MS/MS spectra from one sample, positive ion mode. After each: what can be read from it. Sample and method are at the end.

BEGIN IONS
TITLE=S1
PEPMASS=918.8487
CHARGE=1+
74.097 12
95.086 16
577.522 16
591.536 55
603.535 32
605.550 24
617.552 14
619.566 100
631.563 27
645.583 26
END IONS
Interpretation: The ion is C58H112NO6+. Class: Glycerolipids.
Peak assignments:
95.086 C7H11+
577.522 C37H69O4+
591.536 C38H71O4+
603.535 C39H71O4+
605.550 C39H73O4+
617.552 C40H73O4+
619.566 C40H75O4+
645.583 C42H77O4+

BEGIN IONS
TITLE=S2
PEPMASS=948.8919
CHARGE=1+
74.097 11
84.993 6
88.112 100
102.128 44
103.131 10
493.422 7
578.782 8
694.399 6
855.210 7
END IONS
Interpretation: The ion is C60H118NO6+.
Peak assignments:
84.993 C3HO3+

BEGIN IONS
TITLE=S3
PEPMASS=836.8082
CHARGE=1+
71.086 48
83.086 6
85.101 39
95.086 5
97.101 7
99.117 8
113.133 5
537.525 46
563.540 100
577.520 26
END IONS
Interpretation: Ion C53H106NO5+, likely [M+NH4]+ of C53H102O5; structure open. Class: Glycerolipids.
Peak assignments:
71.086 C5H11+
83.086 C6H11+
85.101 C6H13+
95.086 C7H11+
97.101 C7H13+
99.117 C7H15+
113.133 C8H17+
537.525 C35H69O3+
563.540 C37H71O3+

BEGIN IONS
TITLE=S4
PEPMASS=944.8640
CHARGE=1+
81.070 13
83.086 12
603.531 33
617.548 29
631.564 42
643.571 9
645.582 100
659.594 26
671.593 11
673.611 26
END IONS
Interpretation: Lipid: TG 57:3 (C60H110O6, [M+NH4]+).
Peak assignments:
81.070 C6H9+
83.086 C6H11+
617.548 C40H73O4+
631.564 C41H75O4+
645.582 C42H77O4+
673.611 C44H81O4+

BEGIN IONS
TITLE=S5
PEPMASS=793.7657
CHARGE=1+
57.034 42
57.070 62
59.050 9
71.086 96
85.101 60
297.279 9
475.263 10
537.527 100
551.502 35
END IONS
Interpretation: Ion C51H101O5+, likely [M+H]+ of C51H100O5; structure open. Class: Glycerolipids.
Peak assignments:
57.034 C3H5O+
57.070 C4H9+
59.050 C3H7O+
71.086 C5H11+
85.101 C6H13+
297.279 C19H37O2+
537.527 C35H69O3+
551.502 C35H67O4+

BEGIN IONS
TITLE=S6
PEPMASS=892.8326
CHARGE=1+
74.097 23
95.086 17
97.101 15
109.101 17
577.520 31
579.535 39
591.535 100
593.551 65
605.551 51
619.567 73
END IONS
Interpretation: The ion is C56H110NO6+. Class: Glycerolipids.
Peak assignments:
95.086 C7H11+
97.101 C7H13+
109.101 C8H13+
577.520 C37H69O4+
579.535 C37H71O4+
591.535 C38H71O4+
593.551 C38H73O4+
605.551 C39H73O4+
619.567 C40H75O4+

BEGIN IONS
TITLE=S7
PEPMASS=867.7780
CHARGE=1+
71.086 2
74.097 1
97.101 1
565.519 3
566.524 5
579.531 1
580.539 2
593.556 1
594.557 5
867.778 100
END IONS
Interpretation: Best ion formula, uncertain: C55H104NaO5+.
Peak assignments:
71.086 C5H11+
97.101 C7H13+
579.531 C35H72NaO4+
867.778 precursor

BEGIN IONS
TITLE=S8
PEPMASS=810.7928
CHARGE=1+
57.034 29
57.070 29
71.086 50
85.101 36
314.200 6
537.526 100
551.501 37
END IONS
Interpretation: Best ion formula, uncertain: C51H104NO5+.
Peak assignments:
57.034 C3H5O+
57.070 C4H9+
71.086 C5H11+
85.101 C6H13+
537.526 C35H69O3+

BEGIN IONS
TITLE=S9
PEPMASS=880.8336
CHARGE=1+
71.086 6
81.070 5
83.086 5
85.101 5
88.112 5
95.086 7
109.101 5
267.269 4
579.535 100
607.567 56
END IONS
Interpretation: Lipid: TG 52:0 (C55H106O6, [M+NH4]+).
Peak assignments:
71.086 C5H11+
81.070 C6H9+
83.086 C6H11+
85.101 C6H13+
88.112 C5H14N+
95.086 C7H11+
109.101 C8H13+
267.269 C18H35O+
579.535 C37H71O4+
607.567 C39H75O4+

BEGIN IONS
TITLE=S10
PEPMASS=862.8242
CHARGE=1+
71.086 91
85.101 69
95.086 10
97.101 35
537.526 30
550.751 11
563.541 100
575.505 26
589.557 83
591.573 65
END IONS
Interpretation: Ion C55H108NO5+, likely [M+NH4]+ of C55H104O5; structure open. Class: Glycerolipids.
Peak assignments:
71.086 C5H11+
85.101 C6H13+
95.086 C7H11+
97.101 C7H13+
537.526 C35H69O3+
563.541 C37H71O3+
589.557 C39H73O3+
591.573 C39H75O3+

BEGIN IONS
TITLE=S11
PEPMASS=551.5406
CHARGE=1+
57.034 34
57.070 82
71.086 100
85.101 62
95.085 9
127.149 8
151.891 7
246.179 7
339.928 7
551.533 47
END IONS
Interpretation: Level 4: C36H71O3+.
Peak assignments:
57.034 C3H5O+
57.070 C4H9+
71.086 C5H11+
85.101 C6H13+
95.085 C7H11+
127.149 C9H19+

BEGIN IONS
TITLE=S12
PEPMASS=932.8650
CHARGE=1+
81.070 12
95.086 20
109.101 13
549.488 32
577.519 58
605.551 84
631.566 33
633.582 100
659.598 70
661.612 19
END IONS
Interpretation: Level 3: TG 56:2 | C59H110O6 | [M+NH4]+.
Peak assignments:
81.070 C6H9+
95.086 C7H11+
109.101 C8H13+
549.488 C35H65O4+
577.519 C37H69O4+
605.551 C39H73O4+
631.566 C41H75O4+
633.582 C41H77O4+
659.598 C43H79O4+
661.612 C43H81O4+

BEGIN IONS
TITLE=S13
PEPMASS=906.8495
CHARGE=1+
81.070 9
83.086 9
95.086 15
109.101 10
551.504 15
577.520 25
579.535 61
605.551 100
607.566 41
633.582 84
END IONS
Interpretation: Level 3: TG 54:1 | C57H108O6 | [M+NH4]+. Only the total of carbons and double bonds is known.
Peak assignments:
81.070 C6H9+
83.086 C6H11+
95.086 C7H11+
109.101 C8H13+
551.504 C35H67O4+
577.520 C37H69O4+
579.535 C37H71O4+
605.551 C39H73O4+
607.566 C39H75O4+
633.582 C41H77O4+

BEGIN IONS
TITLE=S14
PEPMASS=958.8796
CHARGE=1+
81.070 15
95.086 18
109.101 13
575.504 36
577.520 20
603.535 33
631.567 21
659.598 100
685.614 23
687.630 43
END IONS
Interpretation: Level 3: TG 58:3 | C61H112O6 | [M+NH4]+. Only the total of carbons and double bonds is known.
Peak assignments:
81.070 C6H9+
95.086 C7H11+
109.101 C8H13+
575.504 C37H67O4+
577.520 C37H69O4+
603.535 C39H71O4+
631.567 C41H75O4+
659.598 C43H79O4+
685.614 C45H81O4+
687.630 C45H83O4+

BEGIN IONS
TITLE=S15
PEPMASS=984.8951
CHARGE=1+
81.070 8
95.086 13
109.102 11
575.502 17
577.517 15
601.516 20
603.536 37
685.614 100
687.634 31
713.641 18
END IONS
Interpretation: Lipid: TG 60:4 (C63H114O6, [M+NH4]+). Only the total of carbons and double bonds is known.
Peak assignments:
81.070 C6H9+
95.086 C7H11+
109.102 C8H13+
575.502 C37H67O4+
577.517 C37H69O4+
603.536 C39H71O4+
685.614 C45H81O4+

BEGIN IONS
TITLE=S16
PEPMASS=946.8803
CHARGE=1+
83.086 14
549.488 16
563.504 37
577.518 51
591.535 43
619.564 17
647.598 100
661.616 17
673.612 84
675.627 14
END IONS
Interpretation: The ion is C60H116NO6+. Class: Glycerolipids.
Peak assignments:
83.086 C6H11+
549.488 C35H65O4+
563.504 C36H67O4+
577.518 C37H69O4+
591.535 C38H71O4+
619.564 C40H75O4+
647.598 C42H79O4+
661.616 C43H81O4+
673.612 C44H81O4+
675.627 C44H83O4+

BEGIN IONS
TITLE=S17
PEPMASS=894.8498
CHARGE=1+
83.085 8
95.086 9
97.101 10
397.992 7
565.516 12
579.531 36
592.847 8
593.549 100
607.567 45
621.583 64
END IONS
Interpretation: triacylglycerol; TG 53:0; C56H108O6; [M+NH4]+.
Peak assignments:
83.085 C6H11+
95.086 C7H11+
97.101 C7H13+
593.549 C38H73O4+
607.567 C39H75O4+
621.583 C40H77O4+

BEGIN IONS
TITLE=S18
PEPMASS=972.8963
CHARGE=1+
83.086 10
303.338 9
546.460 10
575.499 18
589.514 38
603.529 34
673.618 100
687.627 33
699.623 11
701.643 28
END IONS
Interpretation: Lipid: TG 59:3 (C62H114O6, [M+NH4]+).
Peak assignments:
83.086 C6H11+
687.627 C45H83O4+
701.643 C46H85O4+

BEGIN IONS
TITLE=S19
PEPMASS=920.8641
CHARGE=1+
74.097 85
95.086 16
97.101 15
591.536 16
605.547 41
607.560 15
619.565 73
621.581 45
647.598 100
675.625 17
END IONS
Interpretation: The ion is C58H114NO6+. Class: Glycerolipids.
Peak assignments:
95.086 C7H11+
97.101 C7H13+
591.536 C38H71O4+
619.565 C40H75O4+
621.581 C40H77O4+
647.598 C42H79O4+

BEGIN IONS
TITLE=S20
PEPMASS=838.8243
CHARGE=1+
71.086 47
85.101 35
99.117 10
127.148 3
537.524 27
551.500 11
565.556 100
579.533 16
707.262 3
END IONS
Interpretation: Ion C53H108NO5+, likely [M+NH4]+ of C53H104O5; structure open. Class: Glycerolipids.
Peak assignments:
71.086 C5H11+
85.101 C6H13+
99.117 C7H15+
537.524 C35H69O3+
565.556 C37H73O3+

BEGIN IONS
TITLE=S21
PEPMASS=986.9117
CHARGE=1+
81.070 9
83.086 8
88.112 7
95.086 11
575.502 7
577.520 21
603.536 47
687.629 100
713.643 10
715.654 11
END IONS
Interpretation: Lipid: TG 60:3 (C63H116O6, [M+NH4]+). Sum composition; the individual chains are not resolved.
Peak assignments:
81.070 C6H9+
83.086 C6H11+
88.112 C5H14N+
95.086 C7H11+
575.502 C37H67O4+
577.520 C37H69O4+
603.536 C39H71O4+
687.629 C45H83O4+
713.643 C47H85O4+

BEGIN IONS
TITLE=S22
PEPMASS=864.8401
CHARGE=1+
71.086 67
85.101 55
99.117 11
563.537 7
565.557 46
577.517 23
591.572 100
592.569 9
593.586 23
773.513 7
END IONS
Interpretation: Ion C55H110NO5+, likely [M+NH4]+ of C55H106O5; structure open. Class: Glycerolipids.
Peak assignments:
71.086 C5H11+
85.101 C6H13+
99.117 C7H15+
565.557 C37H73O3+
591.572 C39H75O3+
592.569 C38H74NO3+
593.586 C39H77O3+

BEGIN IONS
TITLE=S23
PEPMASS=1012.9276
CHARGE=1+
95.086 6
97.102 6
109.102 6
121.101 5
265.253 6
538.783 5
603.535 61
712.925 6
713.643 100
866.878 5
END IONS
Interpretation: [M+NH4]+ of TG 62:4, C65H118O6 (rule-based lipid annotation). Sum composition; the individual chains are not resolved.
Peak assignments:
95.086 C7H11+
97.102 C7H13+
109.102 C8H13+
121.101 C9H13+
265.253 C18H33O+
603.535 C39H71O4+
713.643 C47H85O4+

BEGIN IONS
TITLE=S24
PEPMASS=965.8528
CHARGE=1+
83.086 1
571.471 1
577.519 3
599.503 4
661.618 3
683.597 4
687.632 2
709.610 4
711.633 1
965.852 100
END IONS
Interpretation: Best ion formula, uncertain: C61H114NaO6+.
Peak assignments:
83.086 C6H11+
687.632 C45H83O4+
709.610 C45H82NaO4+
965.852 precursor

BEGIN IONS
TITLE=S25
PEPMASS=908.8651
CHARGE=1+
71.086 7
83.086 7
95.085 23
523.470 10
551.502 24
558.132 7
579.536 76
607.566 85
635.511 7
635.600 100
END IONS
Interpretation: Lipid: TG 54:0 (C57H110O6, [M+NH4]+).
Peak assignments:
71.086 C5H11+
83.086 C6H11+
95.085 C7H11+
523.470 C33H63O4+
551.502 C35H67O4+
579.536 C37H71O4+
607.566 C39H75O4+
635.600 C41H79O4+

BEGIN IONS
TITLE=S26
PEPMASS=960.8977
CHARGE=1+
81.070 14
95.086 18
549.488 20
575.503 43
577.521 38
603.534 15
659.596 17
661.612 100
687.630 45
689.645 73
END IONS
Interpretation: Lipid: TG 58:2 (C61H114O6, [M+NH4]+). Only the total of carbons and double bonds is known.
Peak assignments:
81.070 C6H9+
95.086 C7H11+
549.488 C35H65O4+
575.503 C37H67O4+
577.521 C37H69O4+
603.534 C39H71O4+
659.596 C43H79O4+
661.612 C43H81O4+
687.630 C45H83O4+
689.645 C45H85O4+

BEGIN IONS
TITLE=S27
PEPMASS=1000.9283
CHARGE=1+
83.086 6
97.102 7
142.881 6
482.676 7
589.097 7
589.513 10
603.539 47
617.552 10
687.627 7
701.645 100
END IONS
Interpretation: triacylglycerol; TG 61:3; C64H118O6; [M+NH4]+.
Peak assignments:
83.086 C6H11+
97.102 C7H13+
617.552 C40H73O4+
687.627 C45H83O4+
701.645 C46H85O4+

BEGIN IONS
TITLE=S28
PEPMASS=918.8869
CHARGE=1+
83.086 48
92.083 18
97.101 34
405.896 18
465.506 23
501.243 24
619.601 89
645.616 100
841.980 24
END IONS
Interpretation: Ion C59H116NO5+, likely [M+NH4]+ of C59H112O5; structure open. Class: Glycerolipids.
Peak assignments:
83.086 C6H11+
97.101 C7H13+
619.601 C41H79O3+
645.616 C43H81O3+

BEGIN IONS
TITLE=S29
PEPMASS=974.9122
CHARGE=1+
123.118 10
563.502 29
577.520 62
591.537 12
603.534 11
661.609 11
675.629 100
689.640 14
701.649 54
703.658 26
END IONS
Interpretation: [M+NH4]+ of TG 59:2, C62H116O6 (rule-based lipid annotation). Sum composition; the individual chains are not resolved.
Peak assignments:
123.118 C9H15+
563.502 C36H67O4+
577.520 C37H69O4+
591.537 C38H71O4+
603.534 C39H71O4+
675.629 C44H83O4+
703.658 C46H87O4+

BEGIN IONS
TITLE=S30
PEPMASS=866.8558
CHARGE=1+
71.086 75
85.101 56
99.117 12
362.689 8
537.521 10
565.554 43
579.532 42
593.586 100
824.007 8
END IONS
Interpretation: Tentative: TG O-52:0 (C55H108O5, [M+NH4]+). Only the total of carbons and double bonds is known. (ether triacylglycerol).
Peak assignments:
71.086 C5H11+
85.101 C6H13+
565.554 C37H73O3+
593.586 C39H77O3+

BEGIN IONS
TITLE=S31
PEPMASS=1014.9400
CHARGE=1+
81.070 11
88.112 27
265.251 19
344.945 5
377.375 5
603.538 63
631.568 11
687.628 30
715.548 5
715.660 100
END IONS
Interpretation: The ion is C65H124NO6+. Class: Glycerolipids.
Peak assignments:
81.070 C6H9+
603.538 C39H71O4+
631.568 C41H75O4+
687.628 C45H83O4+
715.660 C47H87O4+

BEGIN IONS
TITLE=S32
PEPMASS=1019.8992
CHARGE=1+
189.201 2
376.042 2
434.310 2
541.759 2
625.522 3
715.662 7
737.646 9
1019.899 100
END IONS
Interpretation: Best ion formula, uncertain: C65H120NaO6+.
Peak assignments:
625.522 C41H69O4+
715.662 C47H87O4+
1019.899 precursor

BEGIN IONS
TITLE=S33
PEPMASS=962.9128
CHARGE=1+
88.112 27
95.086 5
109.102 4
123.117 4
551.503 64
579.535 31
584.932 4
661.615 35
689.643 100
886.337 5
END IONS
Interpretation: The ion is C61H120NO6+. Class: Glycerolipids.
Peak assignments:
95.086 C7H11+
109.102 C8H13+
551.503 C35H67O4+
579.535 C37H71O4+
661.615 C43H81O4+
689.643 C45H85O4+

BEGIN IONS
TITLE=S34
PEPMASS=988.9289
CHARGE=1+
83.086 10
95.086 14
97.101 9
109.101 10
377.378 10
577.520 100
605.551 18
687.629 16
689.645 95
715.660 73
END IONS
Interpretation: Level 3: TG 60:2 | C63H118O6 | [M+NH4]+.
Peak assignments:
83.086 C6H11+
95.086 C7H11+
97.101 C7H13+
109.101 C8H13+
377.378 C26H49O+
577.520 C37H69O4+
605.551 C39H73O4+
687.629 C45H83O4+
689.645 C45H85O4+
715.660 C47H87O4+

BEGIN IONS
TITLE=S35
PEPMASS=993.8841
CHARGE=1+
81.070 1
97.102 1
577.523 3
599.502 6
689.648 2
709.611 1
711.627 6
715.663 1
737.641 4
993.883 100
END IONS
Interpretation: Best ion formula, uncertain: C63H118NaO6+.
Peak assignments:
81.070 C6H9+
97.102 C7H13+
689.648 C45H85O4+
709.611 C45H82NaO4+
715.663 C47H87O4+
737.641 C47H86NaO4+
993.883 precursor

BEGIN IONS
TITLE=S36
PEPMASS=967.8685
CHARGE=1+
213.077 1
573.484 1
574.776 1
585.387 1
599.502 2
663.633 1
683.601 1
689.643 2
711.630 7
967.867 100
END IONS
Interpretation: Best ion formula, uncertain: C61H116NaO6+.
Peak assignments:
213.077 C10H13O5+
573.484 C35H66NaO4+
599.502 C37H68NaO4+
663.633 C43H83O4+
711.630 C45H84NaO4+
967.867 precursor

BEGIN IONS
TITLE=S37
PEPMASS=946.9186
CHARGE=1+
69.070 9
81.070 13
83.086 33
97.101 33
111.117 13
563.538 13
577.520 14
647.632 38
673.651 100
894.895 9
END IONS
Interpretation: Best ion formula, uncertain: C61H120NO5+.
Peak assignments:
69.070 C5H9+
81.070 C6H9+
83.086 C6H11+
97.101 C7H13+
111.117 C8H15+
563.538 C37H71O3+
577.520 C37H69O4+
647.632 C43H83O3+
673.651 C45H85O3+

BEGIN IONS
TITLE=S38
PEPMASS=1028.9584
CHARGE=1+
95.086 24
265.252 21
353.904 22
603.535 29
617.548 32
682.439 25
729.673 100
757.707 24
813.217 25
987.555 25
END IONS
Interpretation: Best ion formula, uncertain: C66H126NO6+.
Peak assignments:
95.086 C7H11+
265.252 C18H33O+
603.535 C39H71O4+
617.548 C40H73O4+
729.673 C48H89O4+
757.707 C50H93O4+

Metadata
Source: Homo sapiens
MS platform: Thermo Q Exactive Orbitrap
Study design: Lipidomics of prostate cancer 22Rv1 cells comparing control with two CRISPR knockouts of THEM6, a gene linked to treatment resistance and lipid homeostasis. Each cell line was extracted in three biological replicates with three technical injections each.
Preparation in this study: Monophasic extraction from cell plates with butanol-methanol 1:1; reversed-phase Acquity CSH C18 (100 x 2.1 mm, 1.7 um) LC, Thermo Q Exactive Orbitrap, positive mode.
Extract: butanol-methanol 1:1
Genotype: wild type control
Strain: 22Rv1
Material: prostate cancer cells
Data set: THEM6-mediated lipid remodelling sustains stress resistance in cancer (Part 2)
